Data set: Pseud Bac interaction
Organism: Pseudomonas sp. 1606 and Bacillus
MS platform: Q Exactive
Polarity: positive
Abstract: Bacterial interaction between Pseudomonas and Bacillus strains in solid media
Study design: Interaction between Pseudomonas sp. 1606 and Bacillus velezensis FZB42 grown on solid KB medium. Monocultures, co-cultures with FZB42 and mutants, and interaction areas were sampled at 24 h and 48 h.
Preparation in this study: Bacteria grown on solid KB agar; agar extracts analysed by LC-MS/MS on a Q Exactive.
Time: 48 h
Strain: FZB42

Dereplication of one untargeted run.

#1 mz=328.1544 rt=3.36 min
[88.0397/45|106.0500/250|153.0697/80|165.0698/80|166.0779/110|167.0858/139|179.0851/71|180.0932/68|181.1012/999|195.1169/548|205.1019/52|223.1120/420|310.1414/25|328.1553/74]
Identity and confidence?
Composition C19H22NO4+; not identified further. (p = 1.00).
Fragment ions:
  m/z 328.1553 C19H22NO4+ precursor
  m/z 223.1120 C16H15O+
  m/z 205.1019 C16H13+
  m/z 195.1169 C15H15+
  m/z 181.1012 C14H13+
  m/z 179.0851 C14H11+
  m/z 167.0858 C13H11+
  m/z 166.0779 C13H10+•
  m/z 165.0698 C13H9+
  m/z 153.0697 C12H9+
  m/z 106.0500 C3H8NO3+
  m/z 88.0397 C3H6NO2+

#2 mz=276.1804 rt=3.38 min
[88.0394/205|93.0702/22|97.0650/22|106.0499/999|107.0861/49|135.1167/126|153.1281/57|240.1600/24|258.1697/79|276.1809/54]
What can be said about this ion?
Ion C13H26NO5+, likely [M+H]+ of C13H25NO5; structure open. (p = 0.99).
Chance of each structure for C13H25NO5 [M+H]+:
  20% 3-hydroxydecanoyl serine, CCCCCCCC(O)CC(=O)NC(CO)C(=O)O
  80% not listed
Fragment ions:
  m/z 276.1809 C13H26NO5+ precursor
  m/z 258.1697 C13H24NO4+ loss of H2O
  m/z 153.1281 C10H17O+
  m/z 135.1167 C10H15+
  m/z 107.0861 C8H11+
  m/z 106.0499 C3H8NO3+
  m/z 88.0394 C3H6NO2+

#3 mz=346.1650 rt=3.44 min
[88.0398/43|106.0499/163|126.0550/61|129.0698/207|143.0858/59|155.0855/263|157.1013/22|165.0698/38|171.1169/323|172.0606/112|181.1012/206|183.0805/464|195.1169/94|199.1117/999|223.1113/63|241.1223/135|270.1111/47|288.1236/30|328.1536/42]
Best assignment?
Composition C19H24NO5+; not identified further. (p = 1.00).
Fragment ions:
  m/z 328.1536 C19H22NO4+ loss of H2O
  m/z 241.1223 C16H17O2+
  m/z 223.1113 C16H15O+
  m/z 199.1117 C14H15O+
  m/z 195.1169 C15H15+
  m/z 183.0805 C13H11O+
  m/z 181.1012 C14H13+
  m/z 172.0606 C7H10NO4+
  m/z 171.1169 C13H15+
  m/z 155.0855 C12H11+
  m/z 143.0858 C11H11+
  m/z 129.0698 C10H9+
  m/z 126.0550 C6H8NO2+
  m/z 106.0499 C3H8NO3+
  m/z 88.0398 C3H6NO2+
